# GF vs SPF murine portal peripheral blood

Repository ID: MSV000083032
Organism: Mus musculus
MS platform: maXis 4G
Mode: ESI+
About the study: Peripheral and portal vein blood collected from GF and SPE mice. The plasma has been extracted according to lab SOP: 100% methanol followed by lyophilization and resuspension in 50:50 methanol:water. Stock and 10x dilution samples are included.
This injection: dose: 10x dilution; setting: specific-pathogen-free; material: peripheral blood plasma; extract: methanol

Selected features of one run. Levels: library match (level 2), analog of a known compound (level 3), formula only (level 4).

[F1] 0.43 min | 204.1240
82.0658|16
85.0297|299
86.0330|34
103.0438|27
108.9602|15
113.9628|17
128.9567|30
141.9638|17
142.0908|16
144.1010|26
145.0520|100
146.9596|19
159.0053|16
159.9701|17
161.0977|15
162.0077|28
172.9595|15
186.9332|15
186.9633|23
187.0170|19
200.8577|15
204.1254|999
Fragment formulas: 85.0297 C4H5O2+, 82.0658 C5H8N+. Composition C9H18NO4+; not identified further. (p = 0.98)

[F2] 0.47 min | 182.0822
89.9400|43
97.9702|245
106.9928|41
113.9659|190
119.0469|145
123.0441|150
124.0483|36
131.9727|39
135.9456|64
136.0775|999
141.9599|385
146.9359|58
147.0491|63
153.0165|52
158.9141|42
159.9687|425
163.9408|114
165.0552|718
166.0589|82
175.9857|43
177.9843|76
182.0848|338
Fragments: 165.0552 C9H9O3+, 136.0775 C8H10NO+, 123.0441 C7H7O2+. C9H11NO3, seen as [M+H]+; assigned to Tyrosine, NC(Cc1ccc(O)cc1)C(=O)O. (p = 0.91).
Candidates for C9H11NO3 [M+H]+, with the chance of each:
Tyrosine, NC(Cc1ccc(O)cc1)C(=O)O 0.91
not listed 0.09

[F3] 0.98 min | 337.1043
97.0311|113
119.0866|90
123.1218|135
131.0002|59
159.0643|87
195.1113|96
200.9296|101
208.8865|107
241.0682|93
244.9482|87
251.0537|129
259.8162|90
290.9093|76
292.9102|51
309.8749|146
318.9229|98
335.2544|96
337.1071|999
No confident match or formula.

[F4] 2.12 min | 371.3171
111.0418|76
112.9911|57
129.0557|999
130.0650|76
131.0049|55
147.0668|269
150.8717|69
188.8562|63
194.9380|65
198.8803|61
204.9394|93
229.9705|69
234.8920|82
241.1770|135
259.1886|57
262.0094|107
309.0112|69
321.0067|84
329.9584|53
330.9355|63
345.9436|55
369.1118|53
Fragment formulas: 147.0668 C6H11O4+, 129.0557 C6H9O3+. Composition C22H43O4+; not identified further. (p = 0.95)

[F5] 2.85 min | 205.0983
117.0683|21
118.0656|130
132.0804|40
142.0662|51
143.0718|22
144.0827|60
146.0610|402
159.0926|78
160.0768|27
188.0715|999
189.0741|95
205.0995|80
Main product ions: 188.0715 C11H10NO2+, 146.0610 C9H8NO+, 118.0656 C8H8N+. Putatively Tryptophan (C11H12N2O2, [M+H]+): C(c1c[nH]c2ccccc12)C(N)C(=O)O The spectrum does not separate it from O=C(O)CNCc1c[nH]c2ccccc12.

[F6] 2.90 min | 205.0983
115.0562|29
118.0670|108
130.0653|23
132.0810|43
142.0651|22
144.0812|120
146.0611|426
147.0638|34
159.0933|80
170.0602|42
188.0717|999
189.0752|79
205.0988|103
Assigned ions: 188.0717 C11H10NO2+, 170.0602 C11H8NO+, 159.0933 C10H11N2+, 146.0611 C9H8NO+, 144.0812 C10H10N+, 132.0810 C9H10N+. Level 2: Tryptophan | C11H12N2O2 | [M+H]+ | NC(Cc1c[nH]c2ccccc12)C(=O)O The isomer O=C(O)CNCc1c[nH]c2ccccc12 fits about as well.

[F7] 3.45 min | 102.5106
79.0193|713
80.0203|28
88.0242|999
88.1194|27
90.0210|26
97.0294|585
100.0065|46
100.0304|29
No annotation.

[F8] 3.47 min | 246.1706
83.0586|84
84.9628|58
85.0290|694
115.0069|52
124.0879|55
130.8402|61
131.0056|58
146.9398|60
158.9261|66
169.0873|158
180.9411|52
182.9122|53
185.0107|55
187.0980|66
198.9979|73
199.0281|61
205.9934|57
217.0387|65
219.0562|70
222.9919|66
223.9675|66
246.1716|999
Fragments: 187.0980 C9H15O4+, 169.0873 C9H13O3+, 85.0290 C4H5O2+. Composition C12H24NO4+; not identified further. (p = 0.97)

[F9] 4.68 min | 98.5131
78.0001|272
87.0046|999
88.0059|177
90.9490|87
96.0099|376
Not annotated.

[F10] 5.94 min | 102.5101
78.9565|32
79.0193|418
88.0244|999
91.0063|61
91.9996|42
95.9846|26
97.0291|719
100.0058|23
Unassigned.

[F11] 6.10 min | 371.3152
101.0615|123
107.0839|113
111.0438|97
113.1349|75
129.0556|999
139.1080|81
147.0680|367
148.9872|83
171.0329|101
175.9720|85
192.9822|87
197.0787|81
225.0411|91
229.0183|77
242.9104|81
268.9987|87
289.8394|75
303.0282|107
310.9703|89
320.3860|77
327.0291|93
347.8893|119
Peaks explained: 129.0556 C6H9O3+, 111.0438 C6H7O2+. Composition C22H43O4+; not identified further. (p = 0.91)

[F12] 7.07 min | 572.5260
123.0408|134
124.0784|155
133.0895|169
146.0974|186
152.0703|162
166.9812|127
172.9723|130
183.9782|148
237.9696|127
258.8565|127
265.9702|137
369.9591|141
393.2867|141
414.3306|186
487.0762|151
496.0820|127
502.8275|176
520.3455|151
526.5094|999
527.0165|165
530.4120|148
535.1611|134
No confident match or formula.

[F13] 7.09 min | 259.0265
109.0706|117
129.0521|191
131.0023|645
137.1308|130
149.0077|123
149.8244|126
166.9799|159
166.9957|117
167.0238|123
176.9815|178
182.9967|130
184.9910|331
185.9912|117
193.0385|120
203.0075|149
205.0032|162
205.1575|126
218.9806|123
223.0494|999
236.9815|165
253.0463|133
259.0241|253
Unknown.

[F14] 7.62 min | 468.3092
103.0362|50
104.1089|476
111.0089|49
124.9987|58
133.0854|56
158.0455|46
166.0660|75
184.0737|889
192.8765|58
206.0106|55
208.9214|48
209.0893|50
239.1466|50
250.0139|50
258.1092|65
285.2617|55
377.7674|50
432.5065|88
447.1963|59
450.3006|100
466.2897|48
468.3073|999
Fragments: 450.3006 C22H45NO6P+, 184.0737 C5H15NO4P+, 166.0660 C12H8N+, 158.0455 C6H8NO4+, 111.0089 C5H3O3+. LPC 14:0, C22H46NO7P, [M+H]+; lysophosphatidylcholine by its class-specific fragments. Branching and the place of the chain on the backbone are not determined.

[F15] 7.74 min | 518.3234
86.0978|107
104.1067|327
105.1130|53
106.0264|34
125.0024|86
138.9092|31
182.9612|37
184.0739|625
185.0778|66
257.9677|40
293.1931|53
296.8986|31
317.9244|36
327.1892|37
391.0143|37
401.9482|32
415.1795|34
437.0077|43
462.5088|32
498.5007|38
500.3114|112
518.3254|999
[M+H]+ of LPC 18:3, C26H48NO7P (rule-based lipid annotation). Double-bond position and branching are not determined.

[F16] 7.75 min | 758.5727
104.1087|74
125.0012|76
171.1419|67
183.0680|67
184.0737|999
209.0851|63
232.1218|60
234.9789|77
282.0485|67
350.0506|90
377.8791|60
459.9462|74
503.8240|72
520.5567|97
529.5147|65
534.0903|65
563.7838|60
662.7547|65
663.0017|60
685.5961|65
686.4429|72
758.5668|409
Lipid: PC 34:2 (C42H80NO8P, [M+H]+). Sum composition; the individual chains are not resolved.

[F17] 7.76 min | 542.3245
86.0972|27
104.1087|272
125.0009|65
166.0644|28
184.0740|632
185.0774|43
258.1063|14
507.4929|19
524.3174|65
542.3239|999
Fragment formulas: 524.3174 C28H47NO6P+, 184.0740 C5H15NO4P+, 125.0009 C2H6O4P+, 104.1087 C5H14NO+. lysophosphatidylcholine; LPC 20:5; C28H48NO7P; [M+H]+.

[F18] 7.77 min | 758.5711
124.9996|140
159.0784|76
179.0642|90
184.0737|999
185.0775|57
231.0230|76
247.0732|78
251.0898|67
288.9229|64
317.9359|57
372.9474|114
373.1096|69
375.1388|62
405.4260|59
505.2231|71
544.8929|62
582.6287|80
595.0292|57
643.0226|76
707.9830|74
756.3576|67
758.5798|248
Peaks explained: 231.0230 C12H8O3P+, 184.0737 C5H15NO4P+. Fragments are those of a phosphatidylcholine. Mass fits PC 34:2, C42H80NO8P, as [M+H]+.

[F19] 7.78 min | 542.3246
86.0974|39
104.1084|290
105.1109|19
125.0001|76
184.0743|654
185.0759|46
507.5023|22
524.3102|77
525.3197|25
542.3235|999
Fragment formulas: 184.0743 C5H15NO4P+, 125.0001 C2H6O4P+, 104.1084 C5H14NO+, 86.0974 C5H12N+. Lipid: LPC 20:5 (C28H48NO7P, [M+H]+).

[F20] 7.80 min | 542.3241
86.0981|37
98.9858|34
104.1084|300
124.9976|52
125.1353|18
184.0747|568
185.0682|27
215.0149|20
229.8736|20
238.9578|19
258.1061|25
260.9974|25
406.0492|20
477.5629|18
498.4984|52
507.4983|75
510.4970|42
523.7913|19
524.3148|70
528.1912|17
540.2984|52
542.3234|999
Fragments: 524.3148 C28H47NO6P+, 184.0747 C5H15NO4P+, 104.1084 C5H14NO+. Level 3: LPC 20:5 | C28H48NO7P | [M+H]+. The chain is known only by its carbons and double bonds.

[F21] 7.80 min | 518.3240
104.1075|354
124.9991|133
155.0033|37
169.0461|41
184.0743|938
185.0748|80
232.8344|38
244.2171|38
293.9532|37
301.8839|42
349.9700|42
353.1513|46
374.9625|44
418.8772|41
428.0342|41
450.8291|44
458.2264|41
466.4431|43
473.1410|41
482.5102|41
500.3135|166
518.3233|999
Assigned ions: 184.0743 C5H15NO4P+, 104.1075 C5H14NO+. LPC 18:3, C26H48NO7P, [M+H]+; lysophosphatidylcholine by its class-specific fragments.

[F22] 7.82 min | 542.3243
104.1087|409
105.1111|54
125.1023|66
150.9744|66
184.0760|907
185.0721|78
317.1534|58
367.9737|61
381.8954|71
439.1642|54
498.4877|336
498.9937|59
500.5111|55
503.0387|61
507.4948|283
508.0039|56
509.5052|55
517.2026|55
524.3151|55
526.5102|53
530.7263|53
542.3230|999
Peaks explained: 317.1534 C15H26O5P+, 184.0760 C12H10NO+, 104.1087 C5H14NO+. Fragments are those of a lysophosphatidylcholine. Mass fits LPC 20:5, C28H48NO7P, as [M+H]+. Double-bond position and branching are not determined.

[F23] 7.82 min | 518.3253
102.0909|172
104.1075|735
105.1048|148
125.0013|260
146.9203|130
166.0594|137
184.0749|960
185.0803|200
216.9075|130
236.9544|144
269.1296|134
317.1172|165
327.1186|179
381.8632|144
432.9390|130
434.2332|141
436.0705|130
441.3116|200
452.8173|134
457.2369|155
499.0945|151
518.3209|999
Fragments: 434.2332 C20H37NO7P+, 317.1172 C14H22O6P+, 184.0749 C5H15NO4P+, 125.0013 C2H6O4P+, 104.1075 C5H14NO+. [M+H]+ of LPC 18:3, C26H48NO7P (rule-based lipid annotation).

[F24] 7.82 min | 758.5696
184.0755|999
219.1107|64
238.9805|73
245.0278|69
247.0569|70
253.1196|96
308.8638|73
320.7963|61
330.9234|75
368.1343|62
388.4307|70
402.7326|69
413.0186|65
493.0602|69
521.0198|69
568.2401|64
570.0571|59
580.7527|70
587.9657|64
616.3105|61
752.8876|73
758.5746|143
[M+H]+ of PC 34:2, C42H80NO8P (rule-based lipid annotation).

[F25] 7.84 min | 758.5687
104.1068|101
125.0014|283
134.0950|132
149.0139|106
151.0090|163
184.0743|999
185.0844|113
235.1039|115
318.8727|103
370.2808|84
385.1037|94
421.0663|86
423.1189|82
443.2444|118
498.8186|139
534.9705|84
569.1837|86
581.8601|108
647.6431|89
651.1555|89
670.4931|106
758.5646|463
Peaks explained: 184.0743 C5H15NO4P+, 125.0014 C2H6O4P+, 104.1068 C5H14NO+. [M+H]+ of PC 34:2, C42H80NO8P (rule-based lipid annotation).
